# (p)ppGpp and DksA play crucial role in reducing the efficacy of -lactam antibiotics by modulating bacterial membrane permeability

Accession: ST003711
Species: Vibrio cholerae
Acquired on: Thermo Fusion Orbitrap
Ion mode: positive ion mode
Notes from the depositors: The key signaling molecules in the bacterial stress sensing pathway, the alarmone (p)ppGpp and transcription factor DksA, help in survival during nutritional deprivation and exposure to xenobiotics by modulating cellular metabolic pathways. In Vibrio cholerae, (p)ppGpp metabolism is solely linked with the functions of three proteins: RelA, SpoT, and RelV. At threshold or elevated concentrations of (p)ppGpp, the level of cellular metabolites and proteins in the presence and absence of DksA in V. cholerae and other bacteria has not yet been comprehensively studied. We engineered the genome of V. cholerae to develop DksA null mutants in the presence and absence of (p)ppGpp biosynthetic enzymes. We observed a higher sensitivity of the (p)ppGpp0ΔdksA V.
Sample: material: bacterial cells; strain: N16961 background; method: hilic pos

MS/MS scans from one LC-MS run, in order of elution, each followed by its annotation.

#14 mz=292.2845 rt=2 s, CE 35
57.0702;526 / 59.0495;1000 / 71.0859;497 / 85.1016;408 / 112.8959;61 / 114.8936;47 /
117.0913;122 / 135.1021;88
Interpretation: Assigned ions: 71.0859 C5H11+, 59.0495 C3H7O+, 57.0702 C4H9+. Ion C16H38NO3+, likely [M+NH4]+ of C16H34O3; structure open.

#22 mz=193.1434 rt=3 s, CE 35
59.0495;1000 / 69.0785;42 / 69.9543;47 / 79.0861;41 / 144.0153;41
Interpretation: Ion formula C9H21O4+; adduct and structure open.

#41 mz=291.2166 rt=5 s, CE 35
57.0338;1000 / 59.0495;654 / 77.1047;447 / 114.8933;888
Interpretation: Fragment formulas: 59.0495 C3H7O+, 57.0338 C3H5O+. Ion formula C15H31O5+; adduct and structure open.

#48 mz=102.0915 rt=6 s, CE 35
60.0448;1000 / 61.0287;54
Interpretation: Ion formula C5H12NO+; adduct and structure open.

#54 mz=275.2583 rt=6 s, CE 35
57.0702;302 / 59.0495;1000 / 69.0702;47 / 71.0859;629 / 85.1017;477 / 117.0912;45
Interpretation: Assigned ions: 117.0912 C6H13O2+, 85.1017 C6H13+, 71.0859 C5H11+, 69.0702 C5H9+, 59.0495 C3H7O+, 57.0702 C4H9+. Ion C16H35O3+, likely [M+H]+ of C16H34O3; structure open.
Structure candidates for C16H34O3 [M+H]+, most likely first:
  1-(1-decoxypropan-2-yloxy)propan-2-ol, CCCCCCCCCCOCC(C)OCC(C)O (11%)
  CC(C)CCCC(C)CCOCC(C)OCC(C)O (in silico) (8%)
  something else (81%)

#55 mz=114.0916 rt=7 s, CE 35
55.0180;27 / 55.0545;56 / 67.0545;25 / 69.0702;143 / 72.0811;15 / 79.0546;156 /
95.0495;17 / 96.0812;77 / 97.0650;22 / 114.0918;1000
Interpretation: Ion formula C6H12NO+; adduct and structure open.

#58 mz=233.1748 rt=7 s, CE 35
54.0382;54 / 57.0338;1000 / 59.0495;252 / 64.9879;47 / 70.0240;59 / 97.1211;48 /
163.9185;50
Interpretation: Fragments: 64.9879 HO4+, 59.0495 C3H7O+, 57.0338 C3H5O+. Ion formula C12H25O4+; adduct and structure open.
Structure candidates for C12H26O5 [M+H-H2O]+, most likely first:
  Tetrapropylene glycol, CC(O)COC(C)COC(C)COC(C)CO (12%)
  something else (88%)

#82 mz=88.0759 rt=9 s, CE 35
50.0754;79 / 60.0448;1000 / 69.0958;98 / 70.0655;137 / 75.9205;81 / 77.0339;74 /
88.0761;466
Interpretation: Assigned ions: 70.0655 C4H8N+, 60.0448 C2H6NO+. Ion C4H10NO+, likely [M+H]+ of C4H9NO; structure open.
